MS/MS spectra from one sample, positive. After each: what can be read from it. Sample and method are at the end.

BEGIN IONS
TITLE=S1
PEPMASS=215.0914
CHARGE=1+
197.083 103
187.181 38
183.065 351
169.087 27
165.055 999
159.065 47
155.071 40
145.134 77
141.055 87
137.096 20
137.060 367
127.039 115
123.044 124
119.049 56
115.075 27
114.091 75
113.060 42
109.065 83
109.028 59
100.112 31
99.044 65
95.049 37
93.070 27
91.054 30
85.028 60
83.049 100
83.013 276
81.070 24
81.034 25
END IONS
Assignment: C10H15O5+; most likely C10H14O5 as [M+H]+. No structure assigned. It comes off at 4.2 min.
Peaks: 83.013 C4H3O2+ | 83.049 C5H7O+ | 85.028 C4H5O2+ | 99.044 C5H7O2+ | 109.028 C6H5O2+ | 109.065 C7H9O+ | 113.060 C6H9O2+ | 119.049 C8H7O+ (loss of C2H8O4) | 123.044 C7H7O2+ (loss of C3H8O3) | 127.039 C6H7O3+ (loss of C4H8O2) | 137.060 C8H9O2+ (loss of C2H6O3) | 141.055 C7H9O3+ (loss of C3H6O2) | 155.071 C8H11O3+ (loss of C2H4O2) | 159.065 C7H11O4+ (loss of C3H4O) | 165.055 C9H9O3+ (loss of CH6O2) | 183.065 C9H11O4+ (loss of CH4O)

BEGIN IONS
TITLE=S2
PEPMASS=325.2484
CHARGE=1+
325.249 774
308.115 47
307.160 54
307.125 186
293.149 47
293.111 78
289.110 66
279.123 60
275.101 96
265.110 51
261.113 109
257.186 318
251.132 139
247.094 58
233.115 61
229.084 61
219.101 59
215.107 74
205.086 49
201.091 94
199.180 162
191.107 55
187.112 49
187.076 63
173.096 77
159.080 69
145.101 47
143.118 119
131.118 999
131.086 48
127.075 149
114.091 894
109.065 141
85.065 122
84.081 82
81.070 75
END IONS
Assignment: Ion formula C18H33N2O3+; adduct and structure open. It comes off at 4.3 min.
Peaks: 81.070 C6H9+ | 84.081 C5H10N+ | 85.065 C5H9O+ | 109.065 C7H9O+ | 114.091 C6H12NO+ | 127.075 C7H11O2+ | 131.086 C10H11+ | 131.118 C6H15N2O+ | 143.118 C7H15N2O+ | 145.101 C11H13+ | 159.080 C11H11O+ | 173.096 C12H13O+ | 199.180 C11H23N2O+ | 257.186 C13H25N2O3+ (loss of C5H8) | 325.249 C18H33N2O3+ precursor

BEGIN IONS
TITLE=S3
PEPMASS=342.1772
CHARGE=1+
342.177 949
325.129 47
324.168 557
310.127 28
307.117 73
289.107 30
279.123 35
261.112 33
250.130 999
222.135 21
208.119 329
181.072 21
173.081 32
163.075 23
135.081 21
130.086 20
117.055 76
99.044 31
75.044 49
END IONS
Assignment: Ion formula probably C14H24N5O5+. It comes off at 4.2 min.
Peaks: 75.044 C3H7O2+ | 117.055 C5H9O3+ | 208.119 C9H14N5O+ | 250.130 C11H16N5O2+ (loss of C3H8O3) | 324.168 C14H22N5O4+ (loss of H2O) | 342.177 C14H24N5O5+ precursor

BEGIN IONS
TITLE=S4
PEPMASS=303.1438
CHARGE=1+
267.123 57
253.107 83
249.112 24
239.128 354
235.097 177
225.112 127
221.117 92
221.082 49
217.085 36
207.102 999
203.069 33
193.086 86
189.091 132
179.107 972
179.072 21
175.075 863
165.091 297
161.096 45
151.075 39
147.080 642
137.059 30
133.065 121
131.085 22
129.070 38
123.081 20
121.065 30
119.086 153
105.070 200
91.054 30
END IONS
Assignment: C14H23O7+; most likely C14H22O7 as [M+H]+. No structure assigned. It comes off at 4.7 min.
Peaks: 105.070 C8H9+ | 119.086 C9H11+ | 133.065 C9H9O+ | 147.080 C10H11O+ | 161.096 C11H13O+ | 165.091 C10H13O2+ | 175.075 C11H11O2+ | 179.107 C11H15O2+ | 189.091 C12H13O2+ | 193.086 C11H13O3+ | 207.102 C12H15O3+ (loss of C2H8O4) | 221.082 C12H13O4+ (loss of C2H10O3) | 221.117 C13H17O3+ (loss of CH6O4) | 225.112 C12H17O4+ (loss of C2H6O3) | 235.097 C13H15O4+ (loss of CH8O3) | 239.128 C13H19O4+ (loss of CH2O2 + H2O) | 253.107 C13H17O5+ (loss of CH6O2) | 267.123 C14H19O5+ (loss of 2 H2O)

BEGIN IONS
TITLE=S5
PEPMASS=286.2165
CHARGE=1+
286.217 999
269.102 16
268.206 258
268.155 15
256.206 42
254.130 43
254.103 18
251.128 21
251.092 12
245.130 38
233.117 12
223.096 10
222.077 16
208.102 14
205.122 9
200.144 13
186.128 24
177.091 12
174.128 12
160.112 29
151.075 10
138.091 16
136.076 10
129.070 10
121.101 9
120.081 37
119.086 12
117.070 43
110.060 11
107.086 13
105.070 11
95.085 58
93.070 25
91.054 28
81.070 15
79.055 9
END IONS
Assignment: Ion formula C19H28NO+; adduct and structure open. It comes off at 4.7 min.
Peaks: 81.070 C6H9+ | 91.054 C7H7+ | 93.070 C7H9+ | 95.085 C7H11+ | 105.070 C8H9+ | 107.086 C8H11+ | 110.060 C6H8NO+ | 117.070 C9H9+ | 119.086 C9H11+ | 120.081 C8H10N+ | 138.091 C8H12NO+ | 160.112 C11H14N+ | 174.128 C12H16N+ | 186.128 C13H16N+ | 200.144 C14H18N+ (loss of C5H10O) | 256.206 C18H26N+ (loss of CH2O) | 268.206 C19H26N+ (loss of H2O) | 286.217 C19H28NO+ precursor

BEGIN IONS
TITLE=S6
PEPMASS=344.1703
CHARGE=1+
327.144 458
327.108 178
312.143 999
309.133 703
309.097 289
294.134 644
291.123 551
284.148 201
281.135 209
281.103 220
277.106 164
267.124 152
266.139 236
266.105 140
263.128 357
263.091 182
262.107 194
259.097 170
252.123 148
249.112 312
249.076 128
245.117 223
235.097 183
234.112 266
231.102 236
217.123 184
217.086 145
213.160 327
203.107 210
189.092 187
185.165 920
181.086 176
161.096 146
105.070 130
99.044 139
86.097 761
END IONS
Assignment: Ion formula C16H26NO7+; adduct and structure open. It comes off at 4.5 min.
Peaks: 99.044 C5H7O2+ | 105.070 C8H9+ | 161.096 C11H13O+ | 181.086 C10H13O3+ | 189.092 C12H13O2+ | 203.107 C13H15O2+ | 217.086 C13H13O3+ | 217.123 C14H17O2+ | 231.102 C14H15O3+ | 234.112 C13H16NO3+ | 235.097 C13H15O4+ | 245.117 C15H17O3+ (loss of CH9NO4) | 249.076 C13H13O5+ (loss of C3H13NO2) | 249.112 C14H17O4+ (loss of C2H9NO3) | 252.123 C13H18NO4+ (loss of C3H8O3) | 259.097 C15H15O4+ (loss of CH11NO3) | 262.107 C14H16NO4+ (loss of C2H10O3) | 263.091 C14H15O5+ (loss of C2H11NO2) | 263.128 C15H19O4+ (loss of CH7NO3) | 266.139 C14H20NO4+ (loss of C2H6O3) | 267.124 C14H19O5+ (loss of C2H7NO2) | 277.106 C15H17O5+ (loss of CH9NO2) | 291.123 C16H19O5+ (loss of 2 H2O + NH3) | 294.134 C15H20NO5+ (loss of CH6O2) | 309.133 C16H21O6+ (loss of H2O + NH3) | 312.143 C15H22NO6+ (loss of CH4O) | 327.144 C16H23O7+ (loss of NH3)

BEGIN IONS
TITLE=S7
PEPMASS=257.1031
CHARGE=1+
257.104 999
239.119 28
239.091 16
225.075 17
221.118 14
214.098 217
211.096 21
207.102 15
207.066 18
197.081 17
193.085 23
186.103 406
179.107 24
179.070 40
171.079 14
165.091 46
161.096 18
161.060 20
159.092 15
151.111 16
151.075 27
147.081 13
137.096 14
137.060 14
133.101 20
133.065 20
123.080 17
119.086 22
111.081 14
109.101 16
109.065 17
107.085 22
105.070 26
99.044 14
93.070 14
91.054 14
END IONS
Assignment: Level 4: C13H12N4O2 | [M+H]+. It comes off at 4.5 min.
Peaks: 105.070 C8H9+ | 109.065 C7H9O+ | 119.086 C9H11+ | 133.065 C9H9O+ | 133.101 C10H13+ | 151.075 C9H11O2+ | 161.060 C10H9O2+ (loss of C3H4N4) | 161.096 C11H13O+ (loss of C2N4O) | 186.103 C11H12N3+ (loss of C2HNO2) | 207.066 C12H7N4+ (loss of CH6O2) | 214.098 C12H12N3O+ (loss of HNCO) | 257.104 C13H13N4O2+ precursor

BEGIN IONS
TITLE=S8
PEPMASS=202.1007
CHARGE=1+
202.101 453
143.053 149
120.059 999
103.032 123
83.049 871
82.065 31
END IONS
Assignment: C8H16N3OS+; most likely C8H15N3OS as [M+H]+. No structure assigned. It comes off at 4.4 min.
Peaks: 83.049 C5H7O+ | 103.032 C3H7N2S+ (loss of C5H9NO) | 120.059 C3H10N3S+ (loss of C5H6O) | 143.053 C7H11OS+ (loss of CH5N3) | 202.101 C8H16N3OS+ precursor

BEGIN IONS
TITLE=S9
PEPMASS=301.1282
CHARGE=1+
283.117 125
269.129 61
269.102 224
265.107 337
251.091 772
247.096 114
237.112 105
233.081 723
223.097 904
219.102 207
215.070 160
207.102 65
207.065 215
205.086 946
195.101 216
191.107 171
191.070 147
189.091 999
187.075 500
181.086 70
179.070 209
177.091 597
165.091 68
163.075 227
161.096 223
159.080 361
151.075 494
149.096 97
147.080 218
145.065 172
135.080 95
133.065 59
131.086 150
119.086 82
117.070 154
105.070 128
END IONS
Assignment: Ion formula C14H21O7+; adduct and structure open. It comes off at 4.7 min.
Peaks: 105.070 C8H9+ | 117.070 C9H9+ | 119.086 C9H11+ | 131.086 C10H11+ | 133.065 C9H9O+ | 135.080 C9H11O+ | 145.065 C10H9O+ | 147.080 C10H11O+ | 149.096 C10H13O+ | 151.075 C9H11O2+ | 159.080 C11H11O+ | 161.096 C11H13O+ | 163.075 C10H11O2+ | 165.091 C10H13O2+ | 177.091 C11H13O2+ | 179.070 C10H11O3+ | 181.086 C10H13O3+ | 187.075 C12H11O2+ | 189.091 C12H13O2+ | 191.070 C11H11O3+ | 191.107 C12H15O2+ | 195.101 C11H15O3+ | 205.086 C12H13O3+ (loss of C2H8O4) | 207.065 C11H11O4+ (loss of C3H10O3) | 207.102 C12H15O3+ (loss of C2H6O4) | 215.070 C13H11O3+ (loss of CH10O4) | 219.102 C13H15O3+ (loss of CH6O4) | 223.097 C12H15O4+ (loss of C2H6O3) | 233.081 C13H13O4+ (loss of CH8O3) | 237.112 C13H17O4+ (loss of CH2O2 + H2O) | 247.096 C14H15O4+ (loss of 3 H2O) | 251.091 C13H15O5+ (loss of CH6O2) | 265.107 C14H17O5+ (loss of 2 H2O) | 269.102 C13H17O6+ (loss of CH4O) | 283.117 C14H19O6+ (loss of H2O)

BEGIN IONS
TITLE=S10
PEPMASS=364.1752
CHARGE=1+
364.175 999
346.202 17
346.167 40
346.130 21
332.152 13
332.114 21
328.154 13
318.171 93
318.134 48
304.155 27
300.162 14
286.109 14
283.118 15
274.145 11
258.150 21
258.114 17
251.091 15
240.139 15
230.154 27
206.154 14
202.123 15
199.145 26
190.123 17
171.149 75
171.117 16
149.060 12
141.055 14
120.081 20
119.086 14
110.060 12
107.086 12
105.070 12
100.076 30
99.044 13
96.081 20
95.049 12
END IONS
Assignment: Ion formula C19H26NO6+; adduct and structure open. It comes off at 4.4 min.
Peaks: 95.049 C6H7O+ | 96.081 C6H10N+ | 99.044 C5H7O2+ | 100.076 C5H10NO+ | 105.070 C8H9+ | 107.086 C8H11+ | 110.060 C6H8NO+ | 119.086 C9H11+ | 120.081 C8H10N+ | 141.055 C7H9O3+ | 149.060 C9H9O2+ | 171.117 C13H15+ | 190.123 C12H16NO+ | 202.123 C13H16NO+ | 206.154 C13H20NO+ | 230.154 C15H20NO+ | 251.091 C13H15O5+ | 258.150 C16H20NO2+ | 274.145 C16H20NO3+ (loss of C3H6O3) | 283.118 C14H19O6+ (loss of C5H7N) | 304.155 C17H22NO4+ (loss of C2H4O2) | 318.134 C17H20NO5+ (loss of C2H6O) | 318.171 C18H24NO4+ (loss of CH2O2) | 328.154 C19H22NO4+ (loss of 2 H2O) | 364.175 C19H26NO6+ precursor

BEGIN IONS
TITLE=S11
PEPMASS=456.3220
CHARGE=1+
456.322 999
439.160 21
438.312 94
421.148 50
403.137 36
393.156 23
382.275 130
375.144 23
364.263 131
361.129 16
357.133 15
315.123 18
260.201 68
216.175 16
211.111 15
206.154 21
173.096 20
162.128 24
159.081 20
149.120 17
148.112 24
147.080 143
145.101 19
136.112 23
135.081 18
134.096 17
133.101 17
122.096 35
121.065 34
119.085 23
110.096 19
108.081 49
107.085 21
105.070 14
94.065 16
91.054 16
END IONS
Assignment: C27H42N3O3+; most likely C27H41N3O3 as [M+H]+. No structure assigned. It comes off at 4.5 min.
Peaks: 91.054 C7H7+ | 94.065 C6H8N+ | 105.070 C8H9+ | 107.085 C8H11+ | 108.081 C7H10N+ | 110.096 C7H12N+ | 119.085 C9H11+ | 121.065 C8H9O+ | 122.096 C8H12N+ | 133.101 C10H13+ | 134.096 C9H12N+ | 135.081 C9H11O+ | 136.112 C9H14N+ | 145.101 C11H13+ | 147.080 C10H11O+ | 148.112 C10H14N+ | 149.120 C10H15N+• | 159.081 C11H11O+ | 162.128 C11H16N+ | 173.096 C12H13O+ | 206.154 C13H20NO+ | 211.111 C15H15O+ | 216.175 C15H22N+ | 260.201 C17H26NO+ | 364.263 C25H34NO+ (loss of C2H8N2O2) | 382.275 C25H36NO2+ (loss of C2H6N2O) | 438.312 C27H40N3O2+ (loss of H2O) | 456.322 C27H42N3O3+ precursor

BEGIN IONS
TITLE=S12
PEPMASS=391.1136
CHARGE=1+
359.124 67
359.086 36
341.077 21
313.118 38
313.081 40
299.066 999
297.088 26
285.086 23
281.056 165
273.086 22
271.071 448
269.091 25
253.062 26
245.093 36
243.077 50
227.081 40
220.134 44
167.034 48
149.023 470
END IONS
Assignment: C18H19N2O8+; most likely C18H18N2O8 as [M+H]+. No structure assigned. It comes off at 4.1 min.
Peaks: 149.023 C8H5O3+ | 167.034 C8H7O4+ | 227.081 C13H11N2O2+ | 243.077 C13H11N2O3+ | 271.071 C14H11N2O4+ | 281.056 C15H9N2O4+ | 299.066 C15H11N2O5+ (loss of C3H8O3) | 313.081 C16H13N2O5+ (loss of C2H6O3)

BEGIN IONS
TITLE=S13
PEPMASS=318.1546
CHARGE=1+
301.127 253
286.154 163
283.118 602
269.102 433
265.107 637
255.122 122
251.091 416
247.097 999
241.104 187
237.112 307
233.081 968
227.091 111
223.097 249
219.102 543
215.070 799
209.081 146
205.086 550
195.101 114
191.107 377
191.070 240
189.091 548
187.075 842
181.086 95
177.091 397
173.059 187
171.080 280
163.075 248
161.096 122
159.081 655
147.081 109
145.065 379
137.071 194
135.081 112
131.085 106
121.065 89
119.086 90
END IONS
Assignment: C14H24NO7+; most likely C14H20O7 as [M+NH4]+. No structure assigned. It comes off at 4.4 min.
Peaks: 119.086 C9H11+ | 121.065 C8H9O+ | 131.085 C10H11+ | 135.081 C9H11O+ | 145.065 C10H9O+ | 147.081 C10H11O+ | 159.081 C11H11O+ | 161.096 C11H13O+ | 163.075 C10H11O2+ | 171.080 C12H11O+ | 173.059 C11H9O2+ | 177.091 C11H13O2+ | 181.086 C10H13O3+ | 187.075 C12H11O2+ | 189.091 C12H13O2+ | 191.070 C11H11O3+ | 191.107 C12H15O2+ | 195.101 C11H15O3+ | 205.086 C12H13O3+ | 209.081 C11H13O4+ | 215.070 C13H11O3+ | 219.102 C13H15O3+ (loss of CH9NO4) | 223.097 C12H15O4+ (loss of C2H9NO3) | 227.091 C11H15O5+ (loss of C3H9NO2) | 233.081 C13H13O4+ (loss of CH11NO3) | 237.112 C13H17O4+ (loss of CH7NO3) | 247.097 C14H15O4+ (loss of H9NO3) | 251.091 C13H15O5+ (loss of CH9NO2) | 255.122 C13H19O5+ (loss of CH5NO2) | 265.107 C14H17O5+ (loss of 2 H2O + NH3) | 269.102 C13H17O6+ (loss of CH7NO) | 283.118 C14H19O6+ (loss of H2O + NH3)

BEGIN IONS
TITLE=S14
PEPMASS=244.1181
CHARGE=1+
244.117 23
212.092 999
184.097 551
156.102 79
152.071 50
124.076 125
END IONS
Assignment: Ion formula C11H18NO5+; adduct and structure open. Likely class: Carboxylic acids and derivatives. It comes off at 4.8 min.
Peaks: 124.076 C7H10NO+ | 152.071 C8H10NO2+ (loss of C3H8O3) | 156.102 C8H14NO2+ (loss of C3H4O3) | 184.097 C9H14NO3+ (loss of C2H4O2) | 212.092 C10H14NO4+ (loss of CH4O) | 244.117 C11H18NO5+ precursor

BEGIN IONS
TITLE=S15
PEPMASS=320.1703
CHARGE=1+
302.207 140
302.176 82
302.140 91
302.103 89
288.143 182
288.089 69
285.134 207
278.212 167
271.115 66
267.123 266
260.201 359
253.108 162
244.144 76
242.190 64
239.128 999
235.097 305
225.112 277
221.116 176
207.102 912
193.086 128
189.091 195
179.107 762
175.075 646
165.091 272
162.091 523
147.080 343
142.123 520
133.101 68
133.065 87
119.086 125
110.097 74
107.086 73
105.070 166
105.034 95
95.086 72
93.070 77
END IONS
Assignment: Ion formula C14H26NO7+; adduct and structure open. It comes off at 4.7 min.
Peaks: 93.070 C7H9+ | 95.086 C7H11+ | 105.034 C7H5O+ | 105.070 C8H9+ | 107.086 C8H11+ | 119.086 C9H11+ | 133.065 C9H9O+ | 133.101 C10H13+ | 147.080 C10H11O+ | 162.091 C10H12NO+ | 165.091 C10H13O2+ | 175.075 C11H11O2+ | 179.107 C11H15O2+ | 189.091 C12H13O2+ | 193.086 C11H13O3+ | 207.102 C12H15O3+ | 221.116 C13H17O3+ (loss of CH9NO4) | 225.112 C12H17O4+ (loss of C2H9NO3) | 235.097 C13H15O4+ (loss of CH11NO3) | 239.128 C13H19O4+ (loss of CH7NO3) | 253.108 C13H17O5+ (loss of CH9NO2) | 267.123 C14H19O5+ (loss of 2 H2O + NH3) | 285.134 C14H21O6+ (loss of H2O + NH3)

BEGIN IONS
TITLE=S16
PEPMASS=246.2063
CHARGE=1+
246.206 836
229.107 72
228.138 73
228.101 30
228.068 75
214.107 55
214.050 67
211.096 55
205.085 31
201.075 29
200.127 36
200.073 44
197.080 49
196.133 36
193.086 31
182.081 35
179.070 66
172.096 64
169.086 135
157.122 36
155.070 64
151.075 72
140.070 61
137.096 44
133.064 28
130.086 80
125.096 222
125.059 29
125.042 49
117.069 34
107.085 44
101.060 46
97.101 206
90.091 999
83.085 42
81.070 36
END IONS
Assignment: Ion formula C13H28NO3+; adduct and structure open. It comes off at 4.5 min.
Peaks: 83.085 C6H11+ | 90.091 C4H12NO+ | 97.101 C7H13+ | 101.060 C5H9O2+ | 107.085 C8H11+ | 125.096 C8H13O+ | 130.086 C6H12NO2+ | 246.206 C13H28NO3+ precursor

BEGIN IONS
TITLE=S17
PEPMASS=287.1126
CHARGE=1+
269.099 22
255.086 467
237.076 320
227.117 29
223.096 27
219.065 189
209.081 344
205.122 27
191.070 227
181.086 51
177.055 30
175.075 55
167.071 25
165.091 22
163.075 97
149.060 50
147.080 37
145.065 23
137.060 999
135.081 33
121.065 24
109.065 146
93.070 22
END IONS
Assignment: C13H19O7+; most likely C13H18O7 as [M+H]+. No structure assigned. It comes off at 4.1 min.
Peaks: 109.065 C7H9O+ | 137.060 C8H9O2+ | 149.060 C9H9O2+ | 163.075 C10H11O2+ | 175.075 C11H11O2+ | 181.086 C10H13O3+ | 191.070 C11H11O3+ (loss of C2H8O4) | 209.081 C11H13O4+ (loss of C2H6O3) | 219.065 C12H11O4+ (loss of CH8O3) | 237.076 C12H13O5+ (loss of CH6O2) | 255.086 C12H15O6+ (loss of CH4O)

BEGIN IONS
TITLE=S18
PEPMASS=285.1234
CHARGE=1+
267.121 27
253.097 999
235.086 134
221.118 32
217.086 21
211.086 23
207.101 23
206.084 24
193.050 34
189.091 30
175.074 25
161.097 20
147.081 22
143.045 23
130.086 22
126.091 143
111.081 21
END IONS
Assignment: C16H17N2O3+; most likely C16H16N2O3 as [M+H]+. No structure assigned. It comes off at 4.6 min.
Peaks: 126.091 C7H12NO+ | 235.086 C15H11N2O+ (loss of CH6O2) | 253.097 C15H13N2O2+ (loss of CH4O)

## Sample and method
Source given for the study: environmental samples
Mass spectrometer: Q Exactive
Material: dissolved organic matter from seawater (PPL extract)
Extract: solid phase extraction (PPL), methanol
Method: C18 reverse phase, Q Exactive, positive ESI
Study: Lab ETNP 2017 and 2018
Keywords: DOM, marine metabolomes
